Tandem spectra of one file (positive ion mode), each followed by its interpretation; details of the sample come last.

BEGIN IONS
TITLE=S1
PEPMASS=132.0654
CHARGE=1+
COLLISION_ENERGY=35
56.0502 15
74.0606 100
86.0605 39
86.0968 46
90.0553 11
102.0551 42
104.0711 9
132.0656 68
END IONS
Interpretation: Composition C5H10NO3+; not identified further. Estimated probability 0.99. Elutes at 597 s.
Peak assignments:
  m/z 56.0502 C3H6N+ loss of C2H4O3
  m/z 74.0606 C3H8NO+ loss of C2H2O2
  m/z 86.0605 C4H8NO+ loss of CH2O2
  m/z 90.0553 C3H8NO2+ loss of C2H2O
  m/z 102.0551 C4H8NO2+ loss of CH2O
  m/z 104.0711 C4H10NO2+ loss of CO
  m/z 132.0656 C5H10NO3+ precursor

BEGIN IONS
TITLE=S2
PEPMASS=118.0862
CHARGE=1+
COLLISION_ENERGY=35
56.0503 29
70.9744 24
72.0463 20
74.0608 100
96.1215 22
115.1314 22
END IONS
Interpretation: Composition C5H12NO2+; not identified further. Estimated probability 0.93. Elutes at 604 s.
Peak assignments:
  m/z 56.0503 C3H6N+ loss of C2H6O2
  m/z 74.0608 C3H8NO+ loss of C2H4O

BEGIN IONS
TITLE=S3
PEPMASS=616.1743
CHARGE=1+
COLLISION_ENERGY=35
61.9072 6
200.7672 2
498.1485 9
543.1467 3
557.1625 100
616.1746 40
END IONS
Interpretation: Unassigned. Elutes at 591 s.

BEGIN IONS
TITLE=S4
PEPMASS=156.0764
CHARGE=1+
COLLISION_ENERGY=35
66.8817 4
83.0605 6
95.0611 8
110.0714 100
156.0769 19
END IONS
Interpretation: Best structure, with high confidence: histidine, NC(Cc1c[nH]cn1)C(=O)O (C6H9N3O2, [M+H]+). Likely class: Carboxylic acids and derivatives. Estimated probability 0.95. Elutes at 613 s.
Structure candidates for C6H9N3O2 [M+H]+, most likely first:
  histidine, NC(Cc1c[nH]cn1)C(=O)O (0.95)
  none of these (0.05)
Peak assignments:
  m/z 83.0605 C4H7N2+ loss of C2H3NO2
  m/z 95.0611 C5H7N2+ loss of CH3NO2
  m/z 110.0714 C5H8N3+ histidine immonium
  m/z 156.0769 C6H10N3O2+ precursor

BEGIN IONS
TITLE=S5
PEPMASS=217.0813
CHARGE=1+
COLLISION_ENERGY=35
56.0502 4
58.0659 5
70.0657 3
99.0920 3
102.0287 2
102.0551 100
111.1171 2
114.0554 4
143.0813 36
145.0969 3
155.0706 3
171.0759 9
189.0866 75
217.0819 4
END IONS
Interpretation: Ion C8H13N2O5+, likely [M+H]+ of C8H12N2O5; structure open. Likely class: Carboxylic acids and derivatives. Estimated probability 0.88. Elutes at 613 s.
Structure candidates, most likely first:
  2-[4-(carboxymethyl)-3-oxopiperazin-1-yl]acetic acid, O=C(O)CN1CCN(CC(=O)O)C(=O)C1 as [M+H]+ (0.19)
  Ethylenediaminetriacetic acid, O=C(O)CNCCN(CC(=O)O)CC(=O)O as [M+H-H2O]+ (0.13)
  CC(C(=O)O)N1CC(C(=O)O)NCC1=O as [M+H]+ (in silico) (0.03)
  none of these (0.65)
Peak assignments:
  m/z 58.0659 C3H8N+ loss of C5H5NO5
  m/z 102.0551 C4H8NO2+ loss of C4H5NO3
  m/z 143.0813 C6H11N2O2+ loss of C2H2O3
  m/z 171.0759 C7H11N2O3+ loss of CH2O2
  m/z 189.0866 C7H13N2O4+ loss of CO
  m/z 217.0819 C8H13N2O5+ precursor

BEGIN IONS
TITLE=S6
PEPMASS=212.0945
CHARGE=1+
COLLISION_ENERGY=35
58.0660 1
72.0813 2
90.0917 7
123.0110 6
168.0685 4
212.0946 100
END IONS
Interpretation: Composition C7H18NO4S+; not identified further. Likely class: Organic sulfonic acids and derivatives. Estimated probability 1.00. Elutes at 594 s.
Peak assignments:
  m/z 58.0660 C3H8N+ loss of C4H10O4S
  m/z 72.0813 C4H10N+ loss of C3H8O4S
  m/z 90.0917 C4H12NO+ loss of C3H6O3S
  m/z 123.0110 C3H7O3S+ loss of C4H11NO
  m/z 168.0685 C5H14NO3S+ loss of C2H4O
  m/z 212.0946 C7H18NO4S+ precursor

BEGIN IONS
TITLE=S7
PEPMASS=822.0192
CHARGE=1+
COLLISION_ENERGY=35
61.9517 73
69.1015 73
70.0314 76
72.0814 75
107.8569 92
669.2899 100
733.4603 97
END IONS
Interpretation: Not annotated. Elutes at 597 s.

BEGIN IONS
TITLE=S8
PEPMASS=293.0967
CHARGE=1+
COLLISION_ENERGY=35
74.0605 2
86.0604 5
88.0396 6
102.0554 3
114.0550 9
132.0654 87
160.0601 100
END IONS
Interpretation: [M+H]+, C10H16N2O8, OC(=O)CN(CCN(CC(=O)O)CC(=O)O)CC(=O)O, EDTA [level 2] A positional isomer or stereoisomer could give the same spectrum. Elutes at 610 s.
Peak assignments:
  m/z 74.0605 C3H8NO+
  m/z 86.0604 C4H8NO+
  m/z 88.0396 C3H6NO2+
  m/z 102.0554 C4H8NO2+ loss of C6H9NO6
  m/z 114.0550 C5H8NO2+ loss of C5H9NO6
  m/z 132.0654 C5H10NO3+ loss of C5H7NO5
  m/z 160.0601 C6H10NO4+ loss of C4H7NO4

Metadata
Organism or sample type: Mus musculus
Acquired on: Thermo Q Exactive Orbitrap
Preparation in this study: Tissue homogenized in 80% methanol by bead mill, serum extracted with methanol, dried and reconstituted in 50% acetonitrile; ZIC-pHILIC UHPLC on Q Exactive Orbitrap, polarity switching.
Health: normal pregnancy (euglycemic)
Treatment: 13C-glucose infusion of dam for 3 hours
Time: embryonic day 10
Genotype: wild type dam
Material: maternal serum
Study: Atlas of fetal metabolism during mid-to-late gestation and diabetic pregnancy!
